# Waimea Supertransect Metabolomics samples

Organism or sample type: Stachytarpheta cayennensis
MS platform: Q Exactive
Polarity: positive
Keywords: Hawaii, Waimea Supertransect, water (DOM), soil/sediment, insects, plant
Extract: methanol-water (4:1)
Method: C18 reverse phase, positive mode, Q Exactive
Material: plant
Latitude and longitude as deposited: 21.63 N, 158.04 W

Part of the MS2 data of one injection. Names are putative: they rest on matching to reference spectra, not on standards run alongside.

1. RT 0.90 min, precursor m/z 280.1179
87.045 : 263 <C4H7O2+> | 132.081 : 9 | 158.060 : 28 <C10H8NO+> | 162.054 : 7 | 176.070 : 141 <C10H10NO2+>
194.081 : 440 <C10H12NO3+ (loss of C4H6O2)> | 234.112 : 10 | 248.091 : 7 | 262.107 : 36 <C14H16NO4+ (loss of H2O)> | 280.118 : 999 <C14H18NO5+ precursor>
Best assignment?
Composition C14H18NO5+; not identified further. Estimated probability 0.99.

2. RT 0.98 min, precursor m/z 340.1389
87.045 : 176 <C4H7O2+> | 144.044 : 19 | 176.071 : 45 <C10H10NO2+> | 193.073 : 25 | 194.081 : 28
204.065 : 50 <C11H10NO3+> | 222.076 : 359 <C11H12NO4+> | 254.102 : 50 | 308.113 : 999 <C15H18NO6+ (loss of CH4O)> | 340.139 : 150 <C16H22NO7+ precursor>
Best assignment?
Composition C16H22NO7+; not identified further. Estimated probability 0.92.

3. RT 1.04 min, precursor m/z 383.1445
84.045 : 47 <C4H6NO+> | 85.029 : 90 <C4H5O2+> | 102.055 : 72 <C4H8NO2+> | 130.050 : 763 <C5H8NO3+> | 194.081 : 27
204.065 : 28 | 222.076 : 443 <C11H12NO4+> | 254.102 : 999 <C12H16NO5+> | 366.118 : 38 | 383.145 : 219 <C17H23N2O8+ precursor>
Identity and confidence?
Ion C17H23N2O8+, likely [M+H]+ of C17H22N2O8; structure open. Likely class: Carboxylic acids and derivatives. Estimated probability 0.71.

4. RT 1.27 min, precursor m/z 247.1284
86.097 : 999 <C5H12N+> | 88.040 : 504 <C3H6NO2+> | 132.102 : 801 <C6H14NO2+> | 141.102 : 440 <C7H13N2O+> | 166.086 : 382 <C9H12NO2+ (loss of CH7NO3)>
183.112 : 200 | 187.108 : 223 <C8H15N2O3+ (loss of C2H4O2)> | 201.124 : 839 <C9H17N2O3+ (loss of CH2O2)> | 212.092 : 340 <C10H14NO4+ (loss of H2O + NH3)> | 247.130 : 209 <C10H19N2O5+ precursor>
Best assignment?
Level 3: C10H18N2O5 | [M+H]+ | aspartylleucine or isomer | CC(C)CC(NC(=O)C(N)CC(=O)O)C(=O)O. Belongs to Organic acids and derivatives > Carboxylic acids and derivatives.

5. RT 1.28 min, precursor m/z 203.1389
84.045 : 400 <C4H6NO+> | 84.960 : 11 | 85.029 : 14 | 102.055 : 26 | 130.050 : 340 <C5H8NO3+ (loss of C4H11N)>
143.996 : 15 | 157.134 : 205 <C8H17N2O+ (loss of CH2O2)> | 186.112 : 999 <C9H16NO3+ (loss of NH3)> | 203.139 : 140 <C9H19N2O3+ precursor>
Which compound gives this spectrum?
Ion C9H19N2O3+, likely [M+H]+ of C9H18N2O3; structure open. Likely class: Carboxylic acids and derivatives. Estimated probability 0.98.
